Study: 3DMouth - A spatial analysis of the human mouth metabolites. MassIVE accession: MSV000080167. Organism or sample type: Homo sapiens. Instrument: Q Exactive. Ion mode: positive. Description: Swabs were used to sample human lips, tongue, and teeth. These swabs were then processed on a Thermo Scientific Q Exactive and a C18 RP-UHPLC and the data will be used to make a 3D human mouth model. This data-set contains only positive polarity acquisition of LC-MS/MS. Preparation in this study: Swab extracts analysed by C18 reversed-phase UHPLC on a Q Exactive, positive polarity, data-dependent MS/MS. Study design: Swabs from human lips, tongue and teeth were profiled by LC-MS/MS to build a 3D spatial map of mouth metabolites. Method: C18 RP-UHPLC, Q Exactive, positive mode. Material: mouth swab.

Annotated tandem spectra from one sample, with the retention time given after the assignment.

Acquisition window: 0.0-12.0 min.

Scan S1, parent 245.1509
110.0717 : 11% [C5H8N3+]
114.0916 : 100%
124.0870 : 45% [C6H10N3+]
128.1434 : 13%
158.1174 : 23%
163.0997 : 10% [C8H11N4+]
198.2215 : 71%
199.2250 : 24%
202.1087 : 11% [C10H12N5+]
245.1548 : 25% [C12H17N6+ precursor]
Identity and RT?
The ion is C12H17N6+. This ion alone may not settle the call. Eluted at 634 s.

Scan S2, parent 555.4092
85.1025 : 25% [C6H13+]
87.0452 : 5% [C4H7O2+]
89.0602 : 100% [C4H9O2+]
90.0640 : 4%
117.0925 : 4% [C6H13O2+]
133.0859 : 51% [C6H13O3+]
177.1146 : 18% [C8H17O4+]
221.1411 : 4%
458.1555 : 4%
479.9069 : 4%
Identity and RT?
C28H59O10+; most likely C28H58O10 as [M+H]+. No structure assigned. Class: Organooxygen compounds. Eluted at 364 s.
Candidates for C28H58O10 [M+H]+, with the chance of each: CCCCCCCCCCOCCOCCOCCOCCOCCOCCOCCOCCOCCO 0.47; CC(C)CCCCCCCOCCOCCOCCOCCOCCOCCOCCOCCOCCO 0.05; CCCCCCC(CCC)OCCOCCOCCOCCOCCOCCOCCOCCOCCO 0.03; other 0.45

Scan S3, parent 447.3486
119.0857 : 40% [C9H11+]
120.0906 : 14%
129.0556 : 5% [C6H9O3+]
133.0647 : 100% [C9H9O+]
134.0698 : 5%
135.0813 : 10% [C9H11O+]
151.0774 : 3%
249.1127 : 4%
279.1256 : 6%
297.1365 : 4%
Annotation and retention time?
The ion is C28H47O4+. Eluted at 318 s.

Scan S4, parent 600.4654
85.1024 : 19% [C6H13+]
89.0602 : 100% [C4H9O2+]
117.0922 : 5% [C6H13O2+]
133.0860 : 45% [C6H13O3+]
134.0902 : 5%
177.1148 : 19%
216.8201 : 5%
265.2576 : 6%
572.9148 : 5%
583.4424 : 4% [C30H63O10+]
Identity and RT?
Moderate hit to Polidocanol, CCCCCCCCCCCCOCCOCCOCCOCCOCCOCCOCCOCCOCCO; C30H62O10 as [M+NH4]+. The formula is firmer than the structure. Branching and double-bond position are not determined by this spectrum. Compound class: Organooxygen compounds. Eluted at 414 s.

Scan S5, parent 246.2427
88.0762 : 6% [C4H10NO+]
102.0917 : 3% [C5H12NO+]
106.0878 : 5% [C4H12NO2+]
114.0915 : 11% [C6H12NO+]
115.0950 : 4%
118.0878 : 2% [C5H12NO2+]
124.0870 : 6%
158.1196 : 2%
228.2321 : 6% [C14H30NO+]
246.2425 : 100% [C14H32NO2+ precursor]
Which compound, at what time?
The ion is C14H32NO2+. Eluted at 237 s.
Candidates for C14H28O2 [M+NH4]+, with the chance of each: Myristic acid, CCCCCCCCCCCCCC(=O)O 0.30; other 0.70
